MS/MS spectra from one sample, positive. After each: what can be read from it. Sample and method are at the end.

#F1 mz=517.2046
149.0231   100 "C8H5O3+"
207.0648   94 "C11H11O4+"
293.1378   62 "C16H21O5+"
441.1534   40 "C24H25O8+ (C3H8O2 lost)"
401.1222   20 "C21H21O8+ (C6H12O2 lost)"
235.0960   18 "C13H15O4+"
383.1117   18 "C21H19O7+ (C6H14O3 lost)"
189.0542   15 "C11H9O3+"
253.1067   14 "C13H17O5+"
217.0851   10 "C13H13O3+"
355.0797   9 "C19H15O7+ (C8H18O3 lost)"
275.1275   5 "C16H19O4+"
517.2116   5 "precursor"
Identity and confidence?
Ion formula C27H33O10+; adduct and structure open. Estimated probability 0.92. tR 967 s.

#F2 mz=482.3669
157.1221   100 "C9H17O2+"
115.0751   47 "C6H11O2+"
99.0801   39 "C6H11O+"
57.0339   39 "C3H5O+"
117.0907   25 "C6H13O2+"
59.0495   23 "C3H7O+"
101.0957   14 "C6H13O+"
81.0695   9 "C6H9+"
175.1329   7 "C9H19O3+"
215.1641   6 "C12H23O3+"
57.0311   5
97.0645   5 "C6H9O+"
What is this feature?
Ion C24H52NO8+, likely [M+NH4]+ of C24H48O8; structure open. Likely class: Organooxygen compounds. Estimated probability 0.93. tR 971 s.
Ranked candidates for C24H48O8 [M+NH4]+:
  C=CCOCC(C)OCC(C)OCC(C)OCC(C)OCC(C)OCC(C)OCC(C)O (in silico) (0.15)
  C=CCOC(C)COC(C)COC(C)COC(C)COC(C)COC(C)COC(C)CO (in silico) (0.06)
  other (0.79)

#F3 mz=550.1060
532.0967   100 "C20H19FN9O4S2+ (H2O lost)"
91.0571   92 "C4H11S+"
475.0026   30
550.1082   11 "precursor"
114.0731   11
493.0131   9
251.1635   7
458.9719   6
73.0466   6
418.9951   4 "C13H7N8O5S2+ (C7H14FN lost)"
109.0680   4
Identity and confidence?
Level 4: C20H20FN9O5S2 | [M+H]+. tR 975 s.

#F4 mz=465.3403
157.1221   100 "C9H17O2+"
57.0338   88 "C3H5O+"
115.0751   69 "C6H11O2+"
99.0801   54 "C6H11O+"
59.0494   37 "C3H7O+"
117.0907   24 "C6H13O2+"
81.0696   20 "C6H9+"
97.0644   12 "C6H9O+"
101.0958   9 "C6H13O+"
69.0702   4 "C5H9+"
Best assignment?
Ion formula C24H49O8+; adduct and structure open. Estimated probability 0.99. tR 977 s.

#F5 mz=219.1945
89.0594   100
101.0958   41 "C6H13O+ (C6H14O2 lost)"
107.0700   38 "C4H11O3+ (C8H16 lost)"
83.0852   16 "C6H11+ (C6H16O3 lost)"
57.0702   16 "C4H9+ (C8H18O3 lost)"
163.1327   12 "C8H19O3+ (C4H8 lost)"
145.1222   11 "C8H17O2+ (C4H10O lost)"
55.0545   9 "C4H7+ (C8H20O3 lost)"
142.1225   5
Best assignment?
Ion formula C12H27O3+; adduct and structure open. Estimated probability 1.00. tR 978 s.

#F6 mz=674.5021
117.0907   100 "C6H13O2+"
59.0489   68 "C3H7O+"
175.1326   26 "C9H19O3+"
115.0750   11 "C6H11O2+"
233.1749   6 "C12H25O4+"
99.0801   4 "C6H11O+"
57.0332   4 "C3H5O+"
Best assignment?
C33H68O12, seen as [M+NH4]+; assigned to PPG (11), CC(O)COC(C)COC(C)COC(C)COC(C)COC(C)COC(C)COC(C)COC(C)COC(C)COC(C)CO. Likely class: Organooxygen compounds. Estimated probability 0.93. tR 978 s.
Ranked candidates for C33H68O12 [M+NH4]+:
  PPG (11), CC(O)COC(C)COC(C)COC(C)COC(C)COC(C)COC(C)COC(C)COC(C)COC(C)COC(C)CO (0.93)
  other (0.07)

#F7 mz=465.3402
57.0332   100 "C3H5O+"
157.1221   100 "C9H17O2+"
115.0750   69 "C6H11O2+"
99.0801   46 "C6H11O+"
59.0489   39 "C3H7O+"
117.0908   23 "C6H13O2+"
81.0695   18 "C6H9+"
97.0643   11 "C6H9O+"
101.0958   6 "C6H13O+"
Annotation?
Ion formula C24H49O8+; adduct and structure open. Likely class: Organooxygen compounds. Estimated probability 0.99. tR 979 s.

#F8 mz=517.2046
149.0232   100 "C8H5O3+"
235.0962   51 "C13H15O4+"
401.1226   42 "C21H21O8+ (C6H12O2 lost)"
441.1540   40 "C24H25O8+ (C3H8O2 lost)"
383.1121   36 "C21H19O7+ (C6H14O3 lost)"
207.0649   18 "C11H11O4+"
59.0489   18 "C3H7O+"
217.0856   15 "C13H13O3+"
189.0544   12 "C11H9O3+"
293.1382   10 "C16H21O5+"
69.0696   6 "C5H9+"
351.1797   6 "C19H27O6+ (C8H6O4 lost)"
117.0906   5 "C6H13O2+"
Which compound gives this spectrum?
Best ion formula, uncertain: C27H33O10+. Estimated probability 0.81. tR 980 s.

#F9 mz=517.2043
149.0229   100 "C8H5O3+"
235.0958   45 "C13H15O4+"
441.1532   40 "C24H25O8+ (C3H8O2 lost)"
401.1219   36 "C21H21O8+ (C6H12O2 lost)"
383.1115   34 "C21H19O7+ (C6H14O3 lost)"
207.0646   28 "C11H11O4+"
293.1374   21 "C16H21O5+"
59.0488   18 "C3H7O+"
217.0853   15 "C13H13O3+"
189.0541   11 "C11H9O3+"
69.0695   6 "C5H9+"
253.1066   6 "C13H17O5+"
117.0907   5 "C6H13O2+"
351.1795   5 "C19H27O6+ (C8H6O4 lost)"
What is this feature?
Best ion formula, uncertain: C27H33O10+. Estimated probability 0.81. tR 982 s.

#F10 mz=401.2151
215.1272   100 "C11H19O4+ (C9H14O4 lost)"
129.0543   77 "C6H9O3+"
187.0960   70 "C9H15O4+"
147.0648   57 "C6H11O4+"
401.2161   39 "precursor"
169.0855   28 "C9H13O3+"
111.0437   20 "C6H7O2+"
255.1585   19 "C14H23O4+ (C6H10O4 lost)"
101.0593   14 "C5H9O2+"
197.1167   11 "C11H17O3+"
69.0695   10 "C5H9+"
273.1690   8 "C14H25O5+ (C6H8O3 lost)"
What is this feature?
Ion formula C20H33O8+; adduct and structure open. Estimated probability 0.95. tR 986 s.

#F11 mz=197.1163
141.0543   100 "C7H9O3+ (C4H8 lost)"
197.1168   90 "precursor"
179.1062   47 "C11H15O2+ (H2O lost)"
123.0437   12 "C7H7O2+ (C4H10O lost)"
97.0280   11 "C5H5O2+ (C6H12O lost)"
151.1114   7 "C10H15O+ (CH2O2 lost)"
99.0436   6 "C5H7O2+ (C6H10O lost)"
137.0959   4 "C9H13O+ (C2H4O2 lost)"
Best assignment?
Ion C11H17O3+, likely [M+H]+ of C11H16O3; structure open. Estimated probability 0.85. tR 986 s.
Ranked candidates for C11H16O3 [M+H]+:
  5,5-dimethyl-2-(2-oxopropyl)cyclohexane-1,3-dione, CC(=O)CC1C(=O)CC(C)(C)CC1=O (0.07)
  2-tert-butyl-4,8-dioxatricyclo[4.2.1.03,7]nonan-5-one, CC(C)(C)C1C2CC3C(=O)OC1C3O2 (0.03)
  other (0.90)

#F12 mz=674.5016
117.0907   100 "C6H13O2+"
59.0488   92 "C3H7O+"
175.1325   22 "C9H19O3+"
115.0751   14 "C6H11O2+"
99.0800   8 "C6H11O+"
233.1734   7 "C12H25O4+"
57.0332   5 "C3H5O+"
135.1015   4 "C6H15O3+"
Identity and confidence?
C33H68O12, seen as [M+NH4]+; assigned to PPG (11), CC(O)COC(C)COC(C)COC(C)COC(C)COC(C)COC(C)COC(C)COC(C)COC(C)COC(C)CO. Likely class: Organooxygen compounds. Estimated probability 0.93. tR 990 s.
Ranked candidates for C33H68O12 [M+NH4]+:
  PPG (11), CC(O)COC(C)COC(C)COC(C)COC(C)COC(C)COC(C)COC(C)COC(C)COC(C)COC(C)CO (0.93)
  other (0.07)

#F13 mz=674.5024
117.0906   100 "C6H13O2+"
59.0488   77 "C3H7O+"
175.1326   26 "C9H19O3+"
115.0751   14 "C6H11O2+"
233.1742   8 "C12H25O4+"
99.0800   8 "C6H11O+"
57.0332   5 "C3H5O+"
157.1223   5 "C9H17O2+"
Best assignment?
C33H68O12, seen as [M+NH4]+; assigned to PPG (11), CC(O)COC(C)COC(C)COC(C)COC(C)COC(C)COC(C)COC(C)COC(C)COC(C)COC(C)CO. Estimated probability 0.93. tR 991 s.
Ranked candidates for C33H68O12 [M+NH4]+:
  PPG (11), CC(O)COC(C)COC(C)COC(C)COC(C)COC(C)COC(C)COC(C)COC(C)COC(C)COC(C)CO (0.93)
  other (0.07)

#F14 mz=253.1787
197.1168   100 "C11H17O3+ (C4H8 lost)"
141.0544   24 "C7H9O3+ (C8H16 lost)"
253.1799   14 "precursor"
179.1063   8 "C11H15O2+ (C4H10O lost)"
Best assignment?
Ion formula C15H25O3+; adduct and structure open. Estimated probability 1.00. tR 997 s.

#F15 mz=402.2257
384.2158   100 "C23H30NO4+ (H2O lost)"
191.1789   60 "C14H23+"
402.2256   60 "precursor"
340.2265   38 "C22H30NO2+ (CH2O3 lost)"
302.1381   31 "C17H20NO4+ (C6H12O lost)"
260.0914   30 "C14H14NO4+ (C9H18O lost)"
137.1322   28 "C10H17+"
366.2060   24 "C23H28NO3+ (2 H2O lost)"
248.0909   16 "C13H14NO4+ (C10H18O lost)"
328.1543   16 "C19H22NO4+ (C4H10O lost)"
109.1009   14 "C8H13+"
322.2161   13 "C22H28NO+ (CH4O4 lost)"
278.1004   13
196.0241   12 "C8H6NO5+"
316.1550   12
358.2361   10 "C22H32NO3+ (CO2 lost)"
95.0850   10 "C7H11+"
123.1167   10 "C9H15+"
288.1216   9 "C16H18NO4+ (C7H14O lost)"
177.1633   9 "C13H21+"
194.0441   9 "C9H8NO4+"
242.0806   8 "C14H12NO3+ (C9H20O2 lost)"
Which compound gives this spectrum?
Ion formula C23H32NO5+; adduct and structure open. Estimated probability 1.00. tR 1004 s.

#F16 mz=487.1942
149.0233   100 "C8H5O3+"
235.0965   89 "C13H15O4+"
401.1230   40 "C21H21O8+ (C5H10O lost)"
321.1697   34 "C18H25O5+ (C8H6O4 lost)"
383.1125   31 "C21H19O7+ (C5H12O2 lost)"
253.1070   29 "C13H17O5+"
217.0859   26 "C13H13O3+"
69.0697   14 "C5H9+"
469.1853   10 "C26H29O8+ (H2O lost)"
167.0339   9 "C8H7O4+"
199.0757   5 "C13H11O2+"
What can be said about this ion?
Ion formula C26H31O9+; adduct and structure open. Estimated probability 0.94. tR 1011 s.

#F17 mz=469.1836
149.0232   100 "C8H5O3+"
217.0857   51 "C13H13O3+"
401.1227   33 "C21H21O8+ (C5H8 lost)"
383.1122   28 "C21H19O7+ (C5H10O lost)"
235.0963   22 "C13H15O4+"
469.1856   19 "precursor"
69.0696   17 "C5H9+"
199.0753   7 "C13H11O2+"
253.1069   5 "C13H17O5+"
303.1589   4 "C18H23O4+ (C8H6O4 lost)"
Best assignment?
Best ion formula, uncertain: C26H29O8+. Estimated probability 0.58. tR 1012 s.

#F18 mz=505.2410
321.1693   100 "C18H25O5+ (C9H12O4 lost)"
253.1068   69 "C13H17O5+"
235.0962   52 "C13H15O4+"
149.0232   43 "C8H5O3+"
217.0856   34 "C13H13O3+"
167.0337   28 "C8H7O4+"
69.0696   20 "C5H9+"
419.1696   11 "C22H27O8+ (C5H10O lost)"
185.0807   11 "C9H13O4+"
303.1587   10 "C18H23O4+"
185.0443   6 "C8H9O5+"
505.2353   5
Annotation?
Best ion formula, uncertain: C27H37O9+. Estimated probability 0.64. tR 1023 s.

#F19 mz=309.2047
137.0594   100 "C8H9O2+ (C10H20O2 lost)"
277.1793   65 "C17H25O3+ (CH4O lost)"
295.1898   46 "C17H27O4+ (CH2 lost)"
249.1843   38 "C16H25O2+ (C2H4O2 lost)"
231.1738   35 "C16H23O+ (C2H6O3 lost)"
111.0436   14 "C6H7O2+ (C12H22O2 lost)"
203.1790   14 "C15H23+ (C3H6O4 lost)"
161.0959   8 "C11H13O+ (C7H16O3 lost)"
193.1219   7 "C12H17O2+ (C6H12O2 lost)"
179.1062   6 "C11H15O2+ (C7H14O2 lost)"
135.1162   6 "C10H15+ (C8H14O4 lost)"
147.1166   6 "C11H15+ (C7H14O4 lost)"
221.1894   6 "C15H25O+ (C3H4O3 lost)"
241.1583   6 "C17H21O+ (CH8O3 lost)"
213.1631   6 "C16H21+ (C2H8O4 lost)"
175.1120   6 "C12H15O+ (C6H14O3 lost)"
149.0957   5 "C10H13O+ (C8H16O3 lost)"
165.0909   5 "C10H13O2+ (C8H16O2 lost)"
137.1319   5 "C10H17+ (C8H12O4 lost)"
163.1113   5 "C11H15O+ (C7H14O3 lost)"
Which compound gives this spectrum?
Ion formula C18H29O4+; adduct and structure open. Estimated probability 0.98. tR 1034 s.

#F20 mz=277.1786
137.0594   100 "C8H9O2+ (C9H16O lost)"
111.0437   10 "C6H7O2+ (C11H18O lost)"
231.1740   10 "C16H23O+ (CH2O2 lost)"
203.1791   7 "C15H23+ (C2H2O3 lost)"
161.0958   6 "C11H13O+ (C6H12O2 lost)"
175.1114   5 "C12H15O+ (C5H10O2 lost)"
249.1845   4 "C16H25O2+ (CO lost)"
135.1166   4 "C10H15+ (C7H10O3 lost)"
147.1167   4 "C11H15+ (C6H10O3 lost)"
Which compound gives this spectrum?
Ion formula C17H25O3+; adduct and structure open. Estimated probability 1.00. May be an in-source fragment of F19. tR 1035 s.

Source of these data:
Source given for the study: environmental samples
Mass spectrometer: LTQ Orbitrap Elite
Preparation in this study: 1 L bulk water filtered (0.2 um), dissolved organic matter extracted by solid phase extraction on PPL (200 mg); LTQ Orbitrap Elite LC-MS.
Extract: solid phase extraction, PPL 200 mg
Material: bulk seawater dissolved organic matter
Data set: IIN - SeaScape2019 Bloom1+2 Bulk Water Community Metabolome (DOM)
